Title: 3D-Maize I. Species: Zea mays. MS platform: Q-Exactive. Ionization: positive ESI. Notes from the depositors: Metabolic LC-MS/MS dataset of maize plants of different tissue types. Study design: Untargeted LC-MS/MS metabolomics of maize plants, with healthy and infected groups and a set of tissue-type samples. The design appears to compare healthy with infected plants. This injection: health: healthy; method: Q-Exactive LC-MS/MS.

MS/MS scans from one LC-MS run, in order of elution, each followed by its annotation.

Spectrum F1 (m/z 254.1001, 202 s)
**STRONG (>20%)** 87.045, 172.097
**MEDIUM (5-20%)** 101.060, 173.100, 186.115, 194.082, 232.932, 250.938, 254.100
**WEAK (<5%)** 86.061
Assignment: C10H17NNaO5+; most likely C10H17NO5 as [M+Na]+. No structure assigned. This ion alone may not settle the call.
Peak formulas, by exact mass: 87.045: C4H7O2+ | 101.060: C5H9O2+ | 172.097: C8H14NO3+ | 194.082: C10H12NO3+ | 254.100: precursor

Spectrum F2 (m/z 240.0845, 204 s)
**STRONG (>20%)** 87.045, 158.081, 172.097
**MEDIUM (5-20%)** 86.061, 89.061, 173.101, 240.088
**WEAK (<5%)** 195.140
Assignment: C9H15NNaO5+; most likely C9H15NO5 as [M+Na]+. No structure assigned. Likely class: Carboxylic acids and derivatives. This ion alone may not settle the call.
Peak formulas, by exact mass: 87.045: C4H7O2+ | 158.081: C7H12NO3+ | 172.097: C8H14NO3+

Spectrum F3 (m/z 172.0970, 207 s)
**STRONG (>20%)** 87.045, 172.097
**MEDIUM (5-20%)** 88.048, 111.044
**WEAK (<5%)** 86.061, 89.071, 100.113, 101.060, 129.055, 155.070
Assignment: Ion formula C8H14NO3+; adduct and structure open.
Peak formulas, by exact mass: 87.045: C4H7O2+ | 100.113: C6H14N+ | 111.044: C6H7O2+ | 155.070: C8H11O3+ | 172.097: precursor

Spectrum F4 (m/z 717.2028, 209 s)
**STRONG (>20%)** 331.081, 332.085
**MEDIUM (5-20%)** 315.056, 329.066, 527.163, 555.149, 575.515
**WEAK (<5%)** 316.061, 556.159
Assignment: Level 4: C34H36O17 | [M+H]+.
Peak formulas, by exact mass: 315.056: C9H15O12+ | 329.066: C17H13O7+ | 331.081: C17H15O7+ | 555.149: C28H27O12+

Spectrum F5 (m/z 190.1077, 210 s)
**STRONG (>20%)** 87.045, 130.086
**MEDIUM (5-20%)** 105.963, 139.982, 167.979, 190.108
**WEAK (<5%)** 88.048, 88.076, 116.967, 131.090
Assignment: Ion formula C8H16NO4+; adduct and structure open. Likely class: Carboxylic acids and derivatives.
Peak formulas, by exact mass: 87.045: C4H7O2+ | 130.086: C6H12NO2+ | 190.108: precursor

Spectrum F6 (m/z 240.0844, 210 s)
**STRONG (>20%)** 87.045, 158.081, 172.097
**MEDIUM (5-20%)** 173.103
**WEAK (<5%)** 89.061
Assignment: C9H15NNaO5+; most likely C9H15NO5 as [M+Na]+. No structure assigned. This ion alone may not settle the call.
Peak formulas, by exact mass: 87.045: C4H7O2+ | 158.081: C7H12NO3+ | 172.097: C8H14NO3+

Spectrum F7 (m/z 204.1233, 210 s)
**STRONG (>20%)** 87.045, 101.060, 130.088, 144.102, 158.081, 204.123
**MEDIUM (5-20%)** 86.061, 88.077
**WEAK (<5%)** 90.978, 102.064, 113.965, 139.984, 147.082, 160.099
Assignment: Ion formula C9H18NO4+; adduct and structure open.
Peak formulas, by exact mass: 87.045: C4H7O2+ | 101.060: C5H9O2+ | 144.102: C7H14NO2+ | 158.081: C7H12NO3+ | 204.123: precursor

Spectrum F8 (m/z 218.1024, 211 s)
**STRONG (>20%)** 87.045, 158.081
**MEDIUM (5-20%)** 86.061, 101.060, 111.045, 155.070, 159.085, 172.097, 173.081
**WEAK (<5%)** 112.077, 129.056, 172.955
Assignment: C9H16NO5+; most likely C9H15NO5 as [M+H]+. No structure assigned.
Possible structures for C9H15NO5 [M+H]+ (probability): 11% 2-[2-acetyloxyethyl(formyl)amino]ethyl acetate, CC(=O)OCCN(C=O)CCOC(C)=O | 89% none of these
Peak formulas, by exact mass: 86.061: C4H8NO+ | 87.045: C4H7O2+ | 101.060: C5H9O2+ | 111.045: C6H7O2+ | 155.070: C8H11O3+ | 158.081: C7H12NO3+ | 172.097: C8H14NO3+ | 173.081: C8H13O4+

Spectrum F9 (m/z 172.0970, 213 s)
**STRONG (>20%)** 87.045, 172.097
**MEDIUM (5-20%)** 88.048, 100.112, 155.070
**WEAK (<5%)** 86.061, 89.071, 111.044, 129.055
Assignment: Ion formula C8H14NO3+; adduct and structure open.
Peak formulas, by exact mass: 87.045: C4H7O2+ | 100.112: C6H14N+ | 111.044: C6H7O2+ | 155.070: C8H11O3+ | 172.097: precursor

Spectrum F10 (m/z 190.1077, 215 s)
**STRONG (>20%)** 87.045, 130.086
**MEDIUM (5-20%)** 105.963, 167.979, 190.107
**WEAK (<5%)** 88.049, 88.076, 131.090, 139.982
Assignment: Ion formula C8H16NO4+; adduct and structure open.
Peak formulas, by exact mass: 87.045: C4H7O2+ | 130.086: C6H12NO2+ | 190.107: precursor

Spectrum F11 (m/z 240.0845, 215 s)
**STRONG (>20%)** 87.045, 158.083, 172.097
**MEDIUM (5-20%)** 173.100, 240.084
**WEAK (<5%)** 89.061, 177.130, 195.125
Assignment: C9H15NNaO5+; most likely C9H15NO5 as [M+Na]+. No structure assigned. This ion alone may not settle the call.
Peak formulas, by exact mass: 87.045: C4H7O2+ | 172.097: C8H14NO3+ | 240.084: precursor

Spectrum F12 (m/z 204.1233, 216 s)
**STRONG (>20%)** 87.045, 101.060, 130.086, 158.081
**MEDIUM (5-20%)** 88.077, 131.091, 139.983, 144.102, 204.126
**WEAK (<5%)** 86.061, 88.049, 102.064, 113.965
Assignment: Ion formula C9H18NO4+; adduct and structure open.
Peak formulas, by exact mass: 87.045: C4H7O2+ | 101.060: C5H9O2+ | 130.086: C6H12NO2+ | 144.102: C7H14NO2+ | 158.081: C7H12NO3+ | 204.126: precursor

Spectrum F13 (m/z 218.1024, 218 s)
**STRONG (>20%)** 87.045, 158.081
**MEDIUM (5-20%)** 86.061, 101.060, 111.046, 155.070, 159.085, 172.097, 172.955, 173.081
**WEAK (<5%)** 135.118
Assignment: C9H16NO5+; most likely C9H15NO5 as [M+H]+. No structure assigned.
Possible structures for C9H15NO5 [M+H]+ (probability): 11% 2-[2-acetyloxyethyl(formyl)amino]ethyl acetate, CC(=O)OCCN(C=O)CCOC(C)=O | 89% none of these
Peak formulas, by exact mass: 86.061: C4H8NO+ | 87.045: C4H7O2+ | 101.060: C5H9O2+ | 155.070: C8H11O3+ | 158.081: C7H12NO3+ | 172.097: C8H14NO3+ | 173.081: C8H13O4+

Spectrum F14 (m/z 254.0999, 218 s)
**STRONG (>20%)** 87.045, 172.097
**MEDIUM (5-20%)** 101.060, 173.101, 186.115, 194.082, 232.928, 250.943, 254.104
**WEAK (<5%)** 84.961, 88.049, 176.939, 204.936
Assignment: C10H17NNaO5+; most likely C10H17NO5 as [M+Na]+. No structure assigned. This ion alone may not settle the call.
Peak formulas, by exact mass: 87.045: C4H7O2+ | 101.060: C5H9O2+ | 172.097: C8H14NO3+ | 194.082: C10H12NO3+

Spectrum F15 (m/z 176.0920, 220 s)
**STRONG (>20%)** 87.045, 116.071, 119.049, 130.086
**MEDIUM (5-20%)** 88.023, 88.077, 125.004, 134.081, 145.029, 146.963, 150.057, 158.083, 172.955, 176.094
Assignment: C7H14NO4+; most likely C7H13NO4 as [M+H]+. No structure assigned.
Peak formulas, by exact mass: 87.045: C4H7O2+ | 116.071: C5H10NO2+ | 130.086: C6H12NO2+ | 134.081: C5H12NO3+ | 176.094: precursor

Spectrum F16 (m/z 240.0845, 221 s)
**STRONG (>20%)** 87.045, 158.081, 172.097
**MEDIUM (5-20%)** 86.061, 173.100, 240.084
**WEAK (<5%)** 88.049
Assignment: C9H15NNaO5+; most likely C9H15NO5 as [M+Na]+. No structure assigned. Likely class: Carboxylic acids and derivatives. This ion alone may not settle the call.
Peak formulas, by exact mass: 87.045: C4H7O2+ | 158.081: C7H12NO3+ | 172.097: C8H14NO3+ | 240.084: precursor

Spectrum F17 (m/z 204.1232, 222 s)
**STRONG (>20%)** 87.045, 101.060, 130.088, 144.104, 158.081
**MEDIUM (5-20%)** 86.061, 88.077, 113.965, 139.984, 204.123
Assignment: Ion formula C9H18NO4+; adduct and structure open.
Peak formulas, by exact mass: 87.045: C4H7O2+ | 88.077: C4H10NO+ | 101.060: C5H9O2+ | 158.081: C7H12NO3+ | 204.123: precursor

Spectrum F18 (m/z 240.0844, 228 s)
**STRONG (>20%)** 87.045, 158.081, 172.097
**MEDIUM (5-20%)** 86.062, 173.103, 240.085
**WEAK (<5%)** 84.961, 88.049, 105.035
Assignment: C9H15NNaO5+; most likely C9H15NO5 as [M+Na]+. No structure assigned. This ion alone may not settle the call.
Peak formulas, by exact mass: 87.045: C4H7O2+ | 158.081: C7H12NO3+ | 172.097: C8H14NO3+ | 240.085: precursor

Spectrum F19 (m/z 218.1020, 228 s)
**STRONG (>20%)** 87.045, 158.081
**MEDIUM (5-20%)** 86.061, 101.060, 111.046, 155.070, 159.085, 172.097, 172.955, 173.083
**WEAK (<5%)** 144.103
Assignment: C9H16NO5+; most likely C9H15NO5 as [M+H]+. No structure assigned.
Possible structures for C9H15NO5 [M+H]+ (probability): 11% 2-[2-acetyloxyethyl(formyl)amino]ethyl acetate, CC(=O)OCCN(C=O)CCOC(C)=O | 89% none of these
Peak formulas, by exact mass: 86.061: C4H8NO+ | 87.045: C4H7O2+ | 101.060: C5H9O2+ | 155.070: C8H11O3+ | 158.081: C7H12NO3+ | 172.097: C8H14NO3+

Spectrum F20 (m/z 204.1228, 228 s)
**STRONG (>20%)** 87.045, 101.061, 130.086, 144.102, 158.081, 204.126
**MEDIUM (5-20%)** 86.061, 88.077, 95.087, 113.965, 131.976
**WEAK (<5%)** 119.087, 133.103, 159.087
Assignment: Ion formula C9H18NO4+; adduct and structure open.
Peak formulas, by exact mass: 87.045: C4H7O2+ | 95.087: C7H11+ | 130.086: C6H12NO2+ | 144.102: C7H14NO2+ | 158.081: C7H12NO3+ | 204.126: precursor

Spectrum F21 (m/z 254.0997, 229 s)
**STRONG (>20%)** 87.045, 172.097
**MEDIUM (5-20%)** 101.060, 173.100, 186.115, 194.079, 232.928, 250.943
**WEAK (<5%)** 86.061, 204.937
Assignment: C10H17NNaO5+; most likely C10H17NO5 as [M+Na]+. No structure assigned. Likely class: Carboxylic acids and derivatives. This ion alone may not settle the call.
Peak formulas, by exact mass: 87.045: C4H7O2+ | 101.060: C5H9O2+ | 172.097: C8H14NO3+ | 194.079: C8H13NNaO3+

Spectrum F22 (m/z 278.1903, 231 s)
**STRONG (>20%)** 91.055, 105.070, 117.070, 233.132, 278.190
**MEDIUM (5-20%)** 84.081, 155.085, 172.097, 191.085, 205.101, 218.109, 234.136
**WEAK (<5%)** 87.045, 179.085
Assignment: Ion formula C20H24N+; adduct and structure open.
Peak formulas, by exact mass: 84.081: C5H10N+ | 91.055: C7H7+ | 105.070: C8H9+ | 117.070: C9H9+ | 155.085: C12H11+ | 179.085: C14H11+ | 191.085: C15H11+ | 205.101: C16H13+ | 218.109: C17H14+• | 233.132: C18H17+ | 278.190: precursor

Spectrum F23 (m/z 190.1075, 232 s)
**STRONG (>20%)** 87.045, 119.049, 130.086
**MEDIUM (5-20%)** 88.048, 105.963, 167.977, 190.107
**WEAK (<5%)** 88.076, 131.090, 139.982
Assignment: Ion formula C8H16NO4+; adduct and structure open.
Peak formulas, by exact mass: 87.045: C4H7O2+ | 119.049: C8H7O+ | 130.086: C6H12NO2+ | 190.107: precursor

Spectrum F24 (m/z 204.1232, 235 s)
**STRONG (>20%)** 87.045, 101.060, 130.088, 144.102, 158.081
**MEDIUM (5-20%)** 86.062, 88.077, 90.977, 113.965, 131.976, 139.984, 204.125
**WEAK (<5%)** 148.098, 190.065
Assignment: Ion formula C9H18NO4+; adduct and structure open.
Peak formulas, by exact mass: 87.045: C4H7O2+ | 101.060: C5H9O2+ | 144.102: C7H14NO2+ | 158.081: C7H12NO3+ | 204.125: precursor

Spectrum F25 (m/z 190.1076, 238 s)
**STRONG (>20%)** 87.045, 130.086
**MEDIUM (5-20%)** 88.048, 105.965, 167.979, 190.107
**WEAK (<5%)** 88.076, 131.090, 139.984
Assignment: Ion formula C8H16NO4+; adduct and structure open. Likely class: Carboxylic acids and derivatives.
Peak formulas, by exact mass: 87.045: C4H7O2+ | 130.086: C6H12NO2+ | 190.107: precursor

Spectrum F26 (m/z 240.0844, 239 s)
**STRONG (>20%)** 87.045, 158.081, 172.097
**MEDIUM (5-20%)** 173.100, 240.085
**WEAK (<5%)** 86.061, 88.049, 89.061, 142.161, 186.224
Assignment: C9H15NNaO5+; most likely C9H15NO5 as [M+Na]+. No structure assigned. This ion alone may not settle the call.
Peak formulas, by exact mass: 87.045: C4H7O2+ | 158.081: C7H12NO3+ | 172.097: C8H14NO3+ | 240.085: precursor

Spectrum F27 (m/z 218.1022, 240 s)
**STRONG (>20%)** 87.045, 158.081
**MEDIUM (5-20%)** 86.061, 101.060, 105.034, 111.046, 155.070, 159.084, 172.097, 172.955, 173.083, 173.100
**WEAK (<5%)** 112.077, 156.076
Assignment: C9H16NO5+; most likely C9H15NO5 as [M+H]+. No structure assigned. Likely class: Carboxylic acids and derivatives.
Possible structures for C9H15NO5 [M+H]+ (probability): 11% 2-[2-acetyloxyethyl(formyl)amino]ethyl acetate, CC(=O)OCCN(C=O)CCOC(C)=O | 89% none of these
Peak formulas, by exact mass: 86.061: C4H8NO+ | 87.045: C4H7O2+ | 101.060: C5H9O2+ | 105.034: C7H5O+ | 155.070: C8H11O3+ | 158.081: C7H12NO3+ | 172.097: C8H14NO3+

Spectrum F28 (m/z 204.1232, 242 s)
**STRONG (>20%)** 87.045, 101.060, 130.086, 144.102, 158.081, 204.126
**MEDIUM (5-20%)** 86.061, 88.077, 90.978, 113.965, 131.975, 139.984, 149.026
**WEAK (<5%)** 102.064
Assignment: Ion formula C9H18NO4+; adduct and structure open. Likely class: Carboxylic acids and derivatives.
Peak formulas, by exact mass: 87.045: C4H7O2+ | 101.060: C5H9O2+ | 130.086: C6H12NO2+ | 144.102: C7H14NO2+ | 158.081: C7H12NO3+ | 204.126: precursor

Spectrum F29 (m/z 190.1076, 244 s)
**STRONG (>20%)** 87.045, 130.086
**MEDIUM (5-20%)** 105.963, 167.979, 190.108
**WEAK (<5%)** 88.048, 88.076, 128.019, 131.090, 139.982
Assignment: Ion formula C8H16NO4+; adduct and structure open. Likely class: Carboxylic acids and derivatives.
Peak formulas, by exact mass: 87.045: C4H7O2+ | 130.086: C6H12NO2+ | 190.108: precursor

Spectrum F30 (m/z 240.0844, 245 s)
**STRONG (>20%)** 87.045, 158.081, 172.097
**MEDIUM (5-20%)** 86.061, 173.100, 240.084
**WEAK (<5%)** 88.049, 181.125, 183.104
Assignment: C9H15NNaO5+; most likely C9H15NO5 as [M+Na]+. No structure assigned. Likely class: Carboxylic acids and derivatives. This ion alone may not settle the call.
Peak formulas, by exact mass: 87.045: C4H7O2+ | 158.081: C7H12NO3+ | 172.097: C8H14NO3+ | 240.084: precursor

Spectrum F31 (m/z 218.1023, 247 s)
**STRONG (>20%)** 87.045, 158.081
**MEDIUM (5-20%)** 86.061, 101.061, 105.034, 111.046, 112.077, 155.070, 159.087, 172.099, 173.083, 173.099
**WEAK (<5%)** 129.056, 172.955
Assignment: C9H16NO5+; most likely C9H15NO5 as [M+H]+. No structure assigned. Likely class: Carboxylic acids and derivatives.
Possible structures for C9H15NO5 [M+H]+ (probability): 11% 2-[2-acetyloxyethyl(formyl)amino]ethyl acetate, CC(=O)OCCN(C=O)CCOC(C)=O | 89% none of these
Peak formulas, by exact mass: 86.061: C4H8NO+ | 87.045: C4H7O2+ | 105.034: C7H5O+ | 155.070: C8H11O3+ | 158.081: C7H12NO3+

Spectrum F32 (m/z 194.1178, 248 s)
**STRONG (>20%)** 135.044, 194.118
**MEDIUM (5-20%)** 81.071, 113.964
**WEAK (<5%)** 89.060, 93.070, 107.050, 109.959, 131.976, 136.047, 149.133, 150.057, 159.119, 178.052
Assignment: Ion formula C11H16NO2+; adduct and structure open.
Peak formulas, by exact mass: 81.071: C6H9+ | 93.070: C7H9+ | 107.050: C7H7O+ | 135.044: C8H7O2+ | 194.118: precursor

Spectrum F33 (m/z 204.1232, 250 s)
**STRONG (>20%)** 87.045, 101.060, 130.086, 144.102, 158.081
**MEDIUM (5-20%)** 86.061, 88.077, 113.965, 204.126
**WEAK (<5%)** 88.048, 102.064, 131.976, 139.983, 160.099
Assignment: Ion formula C9H18NO4+; adduct and structure open. Likely class: Carboxylic acids and derivatives.
Peak formulas, by exact mass: 87.045: C4H7O2+ | 101.060: C5H9O2+ | 130.086: C6H12NO2+ | 144.102: C7H14NO2+ | 158.081: C7H12NO3+ | 204.126: precursor
